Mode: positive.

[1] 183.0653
81.0705 | 8 <C6H9+>
95.0499 | 10 <C6H7O+>
97.0290 | 30 <C5H5O2+>
111.0445 | 7 <C6H7O2+>
123.0443 | 24 <C7H7O2+>
123.0810 | 9
125.0236 | 100 <C6H5O3+>
137.0598 | 16 <C8H9O2+>
165.0551 | 15 <C9H9O3+>
183.0649 | 33 <C9H11O4+ precursor>
The ion is C9H11O4+. Estimated probability 1.00. RT = 5.4 min

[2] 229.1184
70.0658 | 27 <C4H8N+>
72.0815 | 22 <C4H10N+>
86.0970 | 100 <C5H12N+>
88.0400 | 12 <C3H6NO2+>
110.0241 | 16 <C5H4NO2+>
141.1022 | 39 <C7H13N2O+>
156.1023 | 16 <C8H14NO2+>
166.0864 | 17 <C9H12NO2+>
183.1127 | 23 <C9H15N2O2+>
201.1234 | 38 <C9H17N2O3+>
The ion is C10H17N2O4+. Class: Carboxylic acids and derivatives. Possibly formed in the source. Estimated probability 1.00. RT = 4.3 min

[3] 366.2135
86.0970 | 10 <C5H12N+>
95.0611 | 6 <C5H7N2+>
110.0717 | 100 <C5H8N3+>
116.0710 | 8 <C5H10NO2+>
138.0663 | 9 <C6H8N3O+>
178.1340 | 39 <C10H16N3+>
206.1287 | 5 <C11H16N3O+>
223.1554 | 65 <C11H19N4O+>
251.1502 | 78 <C12H19N4O2+>
366.2168 | 6 <C17H28N5O4+ precursor>
Ion C17H28N5O4+, likely [M+H]+ of C17H27N5O4; structure open. Class: Carboxylic acids and derivatives. Estimated probability 1.00. RT = 5.1 min.
Ranked candidates for C17H27N5O4 [M+H]+: CC(C)CC(NC(=O)C(N)Cc1cnc[nH]1)C(=O)N1CCCC1C(=O)O, p=44% | CCC(C)C(NC(=O)C(N)Cc1cnc[nH]1)C(=O)N1CCCC1C(=O)O, p=16% | something else, p=40%

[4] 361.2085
84.0450 | 8 <C4H6NO+>
86.0970 | 100 <C5H12N+>
120.0657 | 7 <C4H10NO3+>
131.1181 | 16 <C6H15N2O+>
213.0870 | 7 <C9H13N2O4+>
225.1240 | 8 <C11H17N2O3+>
230.1136 | 14 <C9H16N3O4+>
231.0972 | 5 <C9H15N2O5+>
242.1499 | 23 <C11H20N3O3+>
343.1966 | 5
Ion C15H29N4O6+, likely [M+H]+ of C15H28N4O6; structure open. Estimated probability 0.99. RT = 4.1 min.
Ranked candidates for C15H28N4O6 [M+H]+: Ile-Gln-Thr, CCC(C)C(N)C(=O)NC(CCC(N)=O)C(=O)NC(C(=O)O)C(C)O, p=24% | Leu-Gln-Thr, CC(C)CC(N)C(=O)NC(CCC(N)=O)C(=O)NC(C(=O)O)C(C)O, p=7% | something else, p=69%

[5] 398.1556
91.0547 | 10 <C7H7+>
110.0713 | 7 <C5H8N3+>
119.0495 | 14 <C8H7O+>
120.0658 | 9 <C4H10NO3+>
130.0499 | 10 <C5H8NO3+>
136.0758 | 100 <C8H10NO+>
217.0819 | 14 <C8H13N2O5+>
233.0920 | 16 <C12H13N2O3+>
251.1023 | 17 <C12H15N2O4+>
279.0977 | 20 <C13H15N2O5+>
Ion C17H24N3O8+, likely [M+H]+ of C17H23N3O8; structure open. Estimated probability 1.00. RT = 4.0 min.
Ranked candidates for C17H23N3O8 [M+H]+: Tyr-Asp-Thr, CC(O)C(NC(=O)C(CC(=O)O)NC(=O)C(N)Cc1ccc(O)cc1)C(=O)O, p=45% | something else, p=55%

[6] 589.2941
70.0658 | 57 <C4H8N+>
86.0971 | 7 <C5H12N+>
112.0872 | 37 <C5H10N3+>
140.0819 | 8 <C6H10N3O+>
157.1087 | 6 <C6H13N4O+>
241.1297 | 38 <C10H17N4O3+>
458.1969 | 9
459.1841 | 8 <C17H27N6O9+>
476.2118 | 15 <C17H30N7O9+>
589.2944 | 100 <C23H41N8O10+ precursor>
Ion C23H41N8O10+, likely [M+H]+ of C23H40N8O10; structure open. Class: Polypeptides. Estimated probability 0.99. RT = 5.0 min

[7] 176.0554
70.0294 | 18 <C3H4NO+>
84.0450 | 16 <C4H6NO+>
86.0606 | 13 <C4H8NO+>
102.0554 | 19 <C4H8NO2+>
112.0397 | 17 <C5H6NO2+>
116.0346 | 100 <C4H6NO3+>
130.0500 | 36 <C5H8NO3+>
130.0649 | 11
158.0450 | 27 <C6H8NO4+>
176.0555 | 25 <C6H10NO5+ precursor>
The ion is C6H10NO5+. Estimated probability 1.00. RT = 5.2 min

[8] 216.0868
82.0657 | 28 <C5H8N+>
84.0450 | 100 <C4H6NO+>
110.0605 | 35 <C6H8NO+>
128.0708 | 75 <C6H10NO2+>
156.0657 | 63 <C7H10NO3+>
170.0641 | 31
170.1177 | 18
198.0766 | 27 <C9H12NO4+>
198.1123 | 19
216.0869 | 76 <C9H14NO5+ precursor>
Ion C9H14NO5+, likely [M+H]+ of C9H13NO5; structure open. Estimated probability 0.72. RT = 4.2 min

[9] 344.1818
70.0659 | 45 <C4H8N+>
72.0815 | 85 <C4H10N+>
84.0449 | 11 <C4H6NO+>
102.0554 | 15 <C4H8NO2+>
116.0709 | 100 <C5H10NO2+>
183.1129 | 5 <C9H15N2O2+>
201.1236 | 41 <C9H17N2O3+>
227.1038 | 8 <C10H15N2O4+>
229.1182 | 34 <C10H17N2O4+>
Ion C15H26N3O6+, likely [M+H]+ of C15H25N3O6; structure open. Class: Carboxylic acids and derivatives. Estimated probability 1.00. RT = 4.3 min.
Ranked candidates for C15H25N3O6 [M+H]+: Val-Glu-Pro, CC(C)C(N)C(=O)NC(CCC(=O)O)C(=O)N1CCCC1C(=O)O, p=38% | Glu-Val-Pro, CC(C)C(NC(=O)C(N)CCC(=O)O)C(=O)N1CCCC1C(=O)O, p=11% | something else, p=51%

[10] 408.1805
84.0450 | 22 <C4H6NO+>
86.0970 | 69 <C5H12N+>
130.0500 | 14 <C5H8NO3+>
180.1019 | 100 <C10H14NO2+>
231.0976 | 27 <C9H15N2O5+>
244.1003 | 14 <C11H18NO3S+>
261.1268 | 26 <C11H21N2O3S+>
295.0959 | 28 <C10H19N2O6S+>
344.1819 | 14 <C15H26N3O6+>
408.1829 | 29 <C16H30N3O7S+ precursor>
Ion C16H30N3O7S+, likely [M+H]+ of C16H29N3O7S; structure open. Class: Polypeptides. Estimated probability 0.99. RT = 4.1 min

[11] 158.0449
70.0295 | 18 <C3H4NO+>
70.0658 | 8 <C4H8N+>
84.0450 | 36 <C4H6NO+>
86.0606 | 13 <C4H8NO+>
98.0606 | 11
112.0397 | 100 <C5H6NO2+>
112.0760 | 18
112.1123 | 10
116.0346 | 80 <C4H6NO3+>
158.0451 | 48 <C6H8NO4+ precursor>
The ion is C6H8NO4+. Estimated probability 0.99. Co-elutes with scan 7, which gives this ion as a fragment: possibly formed in the source. RT = 5.2 min

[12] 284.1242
70.0660 | 11 <C4H8N+>
110.0716 | 11 <C5H8N3+>
152.0562 | 14 <C4H10NO5+>
176.0820 | 11 <C9H10N3O+>
178.0981 | 12 <C9H12N3O+>
202.0977 | 30 <C11H12N3O+>
220.1084 | 11 <C11H14N3O2+>
222.0878 | 16 <C10H12N3O3+>
248.1030 | 22 <C12H14N3O3+>
284.1247 | 100 <C12H18N3O5+ precursor>
Ion C12H18N3O5+, likely [M+H]+ of C12H17N3O5; structure open. Estimated probability 0.72. RT = 3.9 min

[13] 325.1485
85.0290 | 24 <C4H5O2+>
97.0289 | 43 <C5H5O2+>
127.0394 | 6 <C6H7O3+>
145.0499 | 7 <C6H9O4+>
155.0432 | 4 <C4H8N2NaO3+>
212.0643 | 78 <C6H11N3NaO4+>
325.1486 | 100 <C12H22N4NaO5+ precursor>
Ion C12H22N4NaO5+, likely [M+Na]+ of C12H22N4O5; structure open. This ion alone may not settle the call. Estimated probability 0.93. RT = 4.5 min

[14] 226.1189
70.0658 | 61 <C4H8N+>
84.0449 | 21 <C4H6NO+>
136.0370 | 19
180.1012 | 7
181.0973 | 47 <C9H13N2O2+>
208.0980 | 5
209.0922 | 100 <C10H13N2O3+>
226.1228 | 7
The ion is C10H16N3O3+. Class: Carboxylic acids and derivatives. Possibly formed in the source. Estimated probability 1.00. RT = 4.5 min

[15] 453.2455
70.0659 | 21 <C4H8N+>
74.0607 | 17 <C3H8NO+>
110.0717 | 100 <C5H8N3+>
148.0605 | 11 <C5H10NO4+>
159.0281 | 10
178.1341 | 35 <C10H16N3+>
203.1029 | 15 <C8H15N2O4+>
223.1554 | 56
249.1082 | 13 <C9H17N2O6+>
251.1504 | 87
Ion C20H33N6O6+, likely [M+H]+ of C20H32N6O6; structure open. Class: Polypeptides. Estimated probability 0.95. RT = 3.9 min

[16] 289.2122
70.0658 | 5 <C4H8N+>
84.0814 | 100 <C5H10N+>
98.0969 | 6 <C6H12N+>
127.0393 | 12 <C6H7O3+>
128.0707 | 6 <C6H10NO2+>
130.0864 | 48 <C6H12NO2+>
189.1238 | 6 <C8H17N2O3+>
226.1800 | 7 <C13H24NO2+>
271.2021 | 21 <C14H27N2O3+>
289.2114 | 35 <C14H29N2O4+ precursor>
Ion C14H29N2O4+, likely [M+H]+ of C14H28N2O4; structure open. Class: Carboxylic acids and derivatives. Estimated probability 0.84. RT = 5.4 min.
Ranked candidates for C14H28N2O4 [M+H]+: CCCCCC(O)CC(=O)NC(CCCCN)C(=O)O (in silico), p=13% | CCCCCC(O)CC(=O)NCCCCC(N)C(=O)O (in silico), p=3% | something else, p=84%

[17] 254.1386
70.0659 | 8 <C4H8N+>
111.0444 | 15 <C6H7O2+>
120.0811 | 4 <C8H10N+>
125.0599 | 30 <C7H9O2+>
149.0598 | 83 <C9H9O2+>
153.0547 | 100 <C8H9O3+>
167.0899 | 5
177.0547 | 5 <C10H9O3+>
195.0653 | 60 <C10H11O4+>
254.1381 | 44 <C13H20NO4+ precursor>
The ion is C13H20NO4+. Estimated probability 0.99. RT = 5.2 min

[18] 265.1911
84.0814 | 100 <C5H10N+>
130.0864 | 27 <C6H12NO2+>
136.1122 | 69 <C9H14N+>
177.0552 | 7
220.1700 | 12 <C14H22NO+>
265.1912 | 61 <C15H25N2O2+ precursor>
The ion is C15H25N2O2+. Class: Carboxylic acids and derivatives. Estimated probability 0.99. RT = 4.2 min

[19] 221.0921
130.0653 | 30 <C9H8N+>
132.0446 | 18 <C8H6NO+>
157.0761 | 16 <C10H9N2+>
158.0601 | 56 <C10H8NO+>
175.0867 | 100 <C10H11N2O+>
221.0930 | 22 <C11H13N2O3+ precursor>
Ion C11H13N2O3+, likely [M+H]+ of C11H12N2O3; structure open. Class: Indoles and derivatives. Estimated probability 0.97. RT = 5.3 min.
Ranked candidates for C11H12N2O3 [M+H]+: Oxindolylalanine, NC(CC1C(=O)Nc2ccccc21)C(=O)O, p=52% | O=C(O)C1CC2c3ccccc3NOC2N1, p=4% | 2-(3-amino-2-oxo-3,4-dihydro-1H-quinolin-4-yl)acetic acid, NC1C(=O)Nc2ccccc2C1CC(=O)O, p=4% | O=C(O)C1CC2(O)c3ccccc3NC2N1, p=3% | something else, p=37%

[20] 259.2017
84.0814 | 100 <C5H10N+>
130.0864 | 56 <C6H12NO2+>
196.1697 | 20 <C12H22NO+>
259.2017 | 36 <C13H27N2O3+ precursor>
Level 3: related to the [M+H]+ ion of Lys-C8:0, CCCCCCCC(=O)NC(CCCCN)C(=O)O, with -CH2 (-14.0157 Da). (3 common, 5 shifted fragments) That gives C13H26N2O3 ([M+H]+). Probably one CH2 fewer (demethylated form or lower homolog); the site is not known. The link is tentative. RT = 4.6 min

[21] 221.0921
130.0653 | 34 <C9H8N+>
132.0446 | 19 <C8H6NO+>
157.0762 | 17 <C10H9N2+>
158.0601 | 59 <C10H8NO+>
175.0867 | 100 <C10H11N2O+>
221.0937 | 23 <C11H13N2O3+ precursor>
Ion C11H13N2O3+, likely [M+H]+ of C11H12N2O3; structure open. Estimated probability 0.97. RT = 4.9 min.
Ranked candidates for C11H12N2O3 [M+H]+: Oxindolylalanine, NC(CC1C(=O)Nc2ccccc21)C(=O)O, p=52% | O=C(O)C1CC2c3ccccc3NOC2N1, p=4% | 2-(3-amino-2-oxo-3,4-dihydro-1H-quinolin-4-yl)acetic acid, NC1C(=O)Nc2ccccc2C1CC(=O)O, p=4% | O=C(O)C1CC2(O)c3ccccc3NC2N1, p=3% | something else, p=37%

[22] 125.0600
79.0185 | 100 <C5H3O+>
79.0549 | 67 <C6H7+>
81.0705 | 26 <C6H9+>
82.0658 | 4
95.0497 | 10 <C6H7O+>
97.0289 | 71 <C5H5O2+>
97.0652 | 22 <C6H9O+>
107.0494 | 8 <C7H7O+>
125.0599 | 18 <C7H9O2+ precursor>
The ion is C7H9O2+. Estimated probability 1.00. RT = 4.8 min

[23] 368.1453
110.0716 | 67 <C5H8N3+>
120.0810 | 39 <C8H10N+>
123.0446 | 21 <C7H7O2+>
136.0758 | 100 <C8H10NO+>
141.0658 | 79 <C6H9N2O2+>
159.0763 | 34 <C6H11N2O3+>
165.0548 | 65 <C9H9O3+>
182.0813 | 85 <C9H12NO3+>
187.0714 | 41 <C7H11N2O4+>
251.1503 | 22
Ion C16H22N3O7+, likely [M+H]+ of C16H21N3O7; structure open. Estimated probability 0.96. RT = 5.4 min

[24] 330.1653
70.0659 | 10 <C4H8N+>
72.0814 | 8 <C4H10N+>
84.0450 | 16 <C4H6NO+>
86.0970 | 77 <C5H12N+>
88.0399 | 8 <C3H6NO2+>
130.0500 | 79 <C5H8NO3+>
164.9305 | 9
171.0765 | 7 <C7H11N2O3+>
217.0821 | 100 <C8H13N2O5+>
330.1650 | 16 <C14H24N3O6+ precursor>
The ion is C14H24N3O6+. Estimated probability 1.00. RT = 3.8 min

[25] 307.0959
80.0501 | 42 <C5H6N+>
81.0706 | 38 <C6H9+>
84.0449 | 11 <C4H6NO+>
96.0812 | 9 <C6H10N+>
122.0274 | 9 <C3H8NO2S+>
124.0759 | 99 <C7H10NO+>
142.0863 | 100 <C7H12NO2+>
145.0496 | 12 <C6H9O4+>
160.0970 | 10 <C7H14NO3+>
307.0953 | 43 <C11H19N2O6S+ precursor>
Ion C11H19N2O6S+, likely [M+H]+ of C11H18N2O6S; structure open. Class: Carboxylic acids and derivatives. Estimated probability 0.85. RT = 4.0 min

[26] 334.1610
84.0814 | 15 <C5H10N+>
86.0970 | 86 <C5H12N+>
87.0559 | 22 <C3H7N2O+>
115.0505 | 68 <C4H7N2O2+>
131.0817 | 19 <C5H11N2O2+>
132.1020 | 56 <C6H14NO2+>
157.0609 | 100 <C6H9N2O3+>
175.0715 | 63 <C6H11N2O4+>
203.0663 | 83 <C7H11N2O5+>
247.1285 | 18 <C10H19N2O5+>
Ion C13H24N3O7+, likely [M+H]+ of C13H23N3O7; structure open. Estimated probability 0.97. RT = 4.6 min.
Ranked candidates for C13H23N3O7 [M+H]+: Ser-Asp-Leu, CC(C)CC(NC(=O)C(CC(=O)O)NC(=O)C(N)CO)C(=O)O, p=8% | Ser-Asp-Ile, CCC(C)C(NC(=O)C(CC(=O)O)NC(=O)C(N)CO)C(=O)O, p=5% | something else, p=87%

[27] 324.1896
70.0658 | 4 <C4H8N+>
84.0450 | 5 <C4H6NO+>
86.0968 | 6 <C5H12N+>
110.0719 | 7 <C5H8N3+>
112.0372 | 15 <C3H7NNaO2+>
150.0775 | 15
156.0771 | 7 <C6H10N3O2+>
164.0686 | 11 <C7H11NNaO2+>
253.1519 | 12 <C11H22N2NaO3+>
324.1897 | 100 <C14H27N3NaO4+ precursor>
Ion C14H27N3NaO4+, likely [M+Na]+ of C14H27N3O4; structure open. This ion alone may not settle the call. Estimated probability 0.92. RT = 5.2 min

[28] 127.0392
71.0499 | 3 <C4H7O+>
81.0341 | 27 <C5H5O+>
85.0515 | 2
99.0445 | 4 <C5H7O2+>
109.0288 | 52 <C6H5O2+>
112.0158 | 9
127.0391 | 100 <C6H7O3+ precursor>
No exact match. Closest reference: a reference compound, Cc1cc(O)c(C)o1 ([M+H]+ 113.0597), shifted by +13.9793 (+O -H2). (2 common, 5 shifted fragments) Formula C6H6O3, [M+H]+. Probably CH2 oxidized to a carbonyl; the site is not known. The formula is firmer than the structure. RT = 4.5 min

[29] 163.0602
71.0499 | 17 <C4H7O+>
85.0291 | 34 <C4H5O2+>
91.0549 | 13
99.0446 | 45 <C5H7O2+>
107.0492 | 17
107.0859 | 17
117.0549 | 100 <C5H9O3+>
127.0392 | 17 <C6H7O3+>
135.0805 | 15
145.0499 | 36 <C6H9O4+>
The ion is C6H11O5+. Estimated probability 1.00. RT = 4.8 min

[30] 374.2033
84.0450 | 67 <C4H6NO+>
84.0814 | 100 <C5H10N+>
86.0970 | 45 <C5H12N+>
87.0559 | 91 <C3H7N2O+>
110.0717 | 97 <C5H8N3+>
115.0505 | 35 <C4H7N2O2+>
132.0770 | 94 <C4H10N3O2+>
196.1700 | 46 <C12H22NO+>
226.0825 | 55 <C9H12N3O4+>
243.1095 | 82 <C9H15N4O4+>
Ion C15H28N5O6+, likely [M+H]+ of C15H27N5O6; structure open. Class: Polypeptides. Estimated probability 0.94. RT = 4.4 min.
Ranked candidates for C15H27N5O6 [M+H]+: Asn-Gln-Ile, CCC(C)C(NC(=O)C(CCC(N)=O)NC(=O)C(N)CC(N)=O)C(=O)O, p=8% | Asn-Gln-Leu, CC(C)CC(NC(=O)C(CCC(N)=O)NC(=O)C(N)CC(N)=O)C(=O)O, p=7% | something else, p=85%

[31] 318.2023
72.0815 | 44 <C4H10N+>
84.0450 | 10 <C4H6NO+>
86.0970 | 100 <C5H12N+>
102.0553 | 7 <C4H8NO2+>
130.0500 | 9 <C5H8NO3+>
143.1180 | 48 <C7H15N2O+>
148.0605 | 28 <C5H10NO4+>
171.1128 | 11 <C8H15N2O2+>
185.1650 | 38 <C10H21N2O+>
213.1599 | 16 <C11H21N2O2+>
Ion C14H28N3O5+, likely [M+H]+ of C14H27N3O5; structure open. Class: Polypeptides. Estimated probability 0.97. RT = 3.8 min.
Ranked candidates for C14H27N3O5 [M+H]+: Val-Ile-Ser, CCC(C)C(NC(=O)C(N)C(C)C)C(=O)NC(CO)C(=O)O, p=13% | Val-Leu-Ser, CC(C)CC(NC(=O)C(N)C(C)C)C(=O)NC(CO)C(=O)O, p=6% | Ile-Val-Ser, CCC(C)C(N)C(=O)NC(C(=O)NC(CO)C(=O)O)C(C)C, p=6% | Leu-Val-Ser, CC(C)CC(N)C(=O)NC(C(=O)NC(CO)C(=O)O)C(C)C, p=3% | something else, p=72%

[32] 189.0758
71.0499 | 7 <C4H7O+>
72.0532 | 6
86.0970 | 4
87.0447 | 100 <C4H7O2+>
115.0393 | 47 <C5H7O3+>
128.0709 | 11
129.0744 | 28
133.0497 | 9 <C5H9O4+>
165.0219 | 7
189.0761 | 22 <C8H13O5+ precursor>
The ion is C8H13O5+. Estimated probability 0.99. RT = 5.3 min

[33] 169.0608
70.0659 | 24 <C4H8N+>
97.0401 | 100 <C4H5N2O+>
98.0606 | 7 <C5H8NO+>
111.0444 | 25 <C6H7O2+>
121.0764 | 7
123.0445 | 7
125.0602 | 7
151.0392 | 6
151.0864 | 13
169.0611 | 75 <C7H9N2O3+ precursor>
Ion C7H9N2O3+, likely [M+H]+ of C7H8N2O3; structure open. Estimated probability 0.82. RT = 4.0 min

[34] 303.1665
86.0971 | 100 <C5H12N+>
87.0559 | 25 <C3H7N2O+>
110.0240 | 34 <C5H4NO2+>
110.0716 | 59 <C5H8N3+>
127.0505 | 32 <C5H7N2O2+>
132.1021 | 24 <C6H14NO2+>
143.1178 | 21 <C7H15N2O+>
189.1234 | 28 <C8H17N2O3+>
223.1083 | 31 <C11H15N2O3+>
240.1344 | 21 <C11H18N3O3+>
Ion C12H23N4O5+, likely [M+H]+ of C12H22N4O5; structure open. Estimated probability 0.96. RT = 4.5 min.
Ranked candidates for C12H22N4O5 [M+H]+: Asn-Gly-Ile, CCC(C)C(NC(=O)CNC(=O)C(N)CC(N)=O)C(=O)O, p=11% | Asn-Gly-Leu, CC(C)CC(NC(=O)CNC(=O)C(N)CC(N)=O)C(=O)O, p=6% | something else, p=83%

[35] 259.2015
82.0657 | 4 <C5H8N+>
84.0814 | 100 <C5H10N+>
113.0600 | 6 <C6H9O2+>
114.0553 | 38 <C5H8NO2+>
130.0864 | 48 <C6H12NO2+>
195.1494 | 5 <C11H19N2O+>
196.1695 | 14 <C12H22NO+>
241.1548 | 7
259.2017 | 29 <C13H27N2O3+ precursor>
Ion C13H27N2O3+, likely [M+H]+ of C13H26N2O3; structure open. Class: Carboxylic acids and derivatives. Estimated probability 0.93. RT = 4.2 min

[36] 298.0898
70.0658 | 3 <C4H8N+>
83.0109 | 5 <C2H4NaO2+>
84.0814 | 2 <C5H10N+>
113.0212 | 3 <C3H6NaO3+>
136.0621 | 4
208.0585 | 11 <C8H11NNaO4+>
226.0686 | 35 <C8H13NNaO5+>
234.1125 | 2
280.1187 | 2
298.0899 | 100 <C11H17NNaO7+ precursor>
Ion C11H17NNaO7+, likely [M+Na]+ of C11H17NO7; structure open. Estimated probability 0.96. RT = 5.2 min.
Ranked candidates for C11H17NO7 [M+Na]+: CC(O)=NC1C2OCC(O2)C(O)C1OC(C)C(=O)O, p=48% | CC(=O)NC1C2COC(O2)C(O)C1OC(C)C(=O)O, p=5% | something else, p=47%

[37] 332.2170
72.0815 | 12 <C4H10N+>
84.0450 | 11 <C4H6NO+>
86.0971 | 100 <C5H12N+>
90.0555 | 10 <C3H8NO2+>
102.0554 | 13 <C4H8NO2+>
185.1651 | 14 <C10H21N2O+>
201.0871 | 20 <C8H13N2O4+>
213.1598 | 5 <C11H21N2O2+>
215.1392 | 37 <C10H19N2O3+>
243.1341 | 26 <C11H19N2O4+>
Ion C15H30N3O5+, likely [M+H]+ of C15H29N3O5; structure open. Estimated probability 0.96. RT = 5.5 min.
Ranked candidates for C15H29N3O5 [M+H]+: Leu-Val-Thr, CC(C)CC(N)C(=O)NC(C(=O)NC(C(=O)O)C(C)O)C(C)C, p=6% | Val-Leu-Thr, CC(C)CC(NC(=O)C(N)C(C)C)C(=O)NC(C(=O)O)C(C)O, p=5% | Ile-Val-Thr, CCC(C)C(N)C(=O)NC(C(=O)NC(C(=O)O)C(C)O)C(C)C, p=4% | something else, p=85%

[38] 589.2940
70.0659 | 56 <C4H8N+>
86.0969 | 7 <C5H12N+>
112.0873 | 29 <C5H10N3+>
140.0820 | 8 <C6H10N3O+>
241.1295 | 35
269.1238 | 6 <C10H21O8+>
458.2008 | 7 <C17H28N7O8+>
459.1826 | 8
476.2107 | 15 <C17H30N7O9+>
589.2941 | 100 <C23H41N8O10+ precursor>
Ion C23H41N8O10+, likely [M+H]+ of C23H40N8O10; structure open. Class: Polypeptides. Estimated probability 0.99. RT = 5.4 min

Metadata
Organism or sample type: Streptomyces clavuligerus
Acquired on: Q Exactive
Medium: SY
Genotype: wild type
Extract: PBS
Study: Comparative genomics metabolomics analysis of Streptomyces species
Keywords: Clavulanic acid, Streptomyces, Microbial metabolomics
